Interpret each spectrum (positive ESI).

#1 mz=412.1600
313.144/37 331.118/63[C18H19O6+ loss of CH7NO3] 331.155/37 349.129/61[C18H21O7+ loss of CH5NO2] 359.112/54[C19H19O7+ loss of 2 H2O + NH3] 359.150/61 377.123/100[C19H21O8+ loss of H2O + NH3] 377.161/65 395.135/69[C19H23O9+ loss of NH3] 395.173/35
ID: C19H26NO9+; most likely C19H22O9 as [M+NH4]+. No structure assigned. Estimated probability 0.91. Elutes at 4.3 min.

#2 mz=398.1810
299.128/36[C18H19O4+ loss of CH9NO4] 317.102/28[C17H17O6+ loss of C2H11NO2] 317.139/61[C18H21O5+ loss of CH7NO3] 335.112/31[C17H19O7+ loss of C2H9NO] 335.150/34[C18H23O6+ loss of CH5NO2] 345.134/64[C19H21O6+ loss of 2 H2O + NH3] 363.106/43 363.144/100[C19H23O7+ loss of H2O + NH3] 381.117/27 381.155/69[C19H25O8+ loss of NH3]
ID: C19H28NO8+; most likely C19H24O8 as [M+NH4]+. No structure assigned. Estimated probability 0.99. Elutes at 4.3 min.

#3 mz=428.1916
329.139/67[C19H21O5+ loss of CH9NO4] 347.112/64[C18H19O7+ loss of C2H11NO2] 347.150/72[C19H23O6+ loss of CH7NO3] 357.133/51[C20H21O6+ loss of H9NO3] 365.123/56[C18H21O8+ loss of C2H9NO] 375.106/50 375.144/92[C20H23O7+ loss of 2 H2O + NH3] 393.117/96 393.155/100[C20H25O8+ loss of H2O + NH3] 411.127/46
ID: C20H30NO9+; most likely C20H26O9 as [M+NH4]+. No structure assigned. Estimated probability 0.97. Elutes at 4.2 min.

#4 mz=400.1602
273.112/36[C16H17O4+ loss of C2H9NO5] 301.107/38[C17H17O5+ loss of CH9NO4] 301.144/35 319.118/67[C17H19O6+ loss of CH7NO3] 337.128/58[C17H21O7+ loss of CH5NO2] 347.112/58 347.149/50 365.123/100[C18H21O8+ loss of H2O + NH3] 365.161/50 383.134/59[C18H23O9+ loss of NH3]
ID: C18H26NO9+; most likely C18H22O9 as [M+NH4]+. No structure assigned. Estimated probability 0.98. Elutes at 4.3 min.

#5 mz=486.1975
327.124/37[C19H19O5+ loss of C3H13NO6] 341.140/37[C20H21O5+ loss of C2H11NO6] 369.133/41[C21H21O6+ loss of CH11NO5] 373.128/42[C20H21O7+ loss of C2H11NO4] 387.146/65[C21H23O7+ loss of CH9NO4] 405.117/38 405.161/79 415.136/49 433.151/100[C22H25O9+ loss of 2 H2O + NH3] 451.166/76
ID: The ion is C22H32NO11+. Estimated probability 0.98. Elutes at 4.2 min.

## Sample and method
Source given for the study: environmental samples
Mass spectrometer: Q Exactive
Study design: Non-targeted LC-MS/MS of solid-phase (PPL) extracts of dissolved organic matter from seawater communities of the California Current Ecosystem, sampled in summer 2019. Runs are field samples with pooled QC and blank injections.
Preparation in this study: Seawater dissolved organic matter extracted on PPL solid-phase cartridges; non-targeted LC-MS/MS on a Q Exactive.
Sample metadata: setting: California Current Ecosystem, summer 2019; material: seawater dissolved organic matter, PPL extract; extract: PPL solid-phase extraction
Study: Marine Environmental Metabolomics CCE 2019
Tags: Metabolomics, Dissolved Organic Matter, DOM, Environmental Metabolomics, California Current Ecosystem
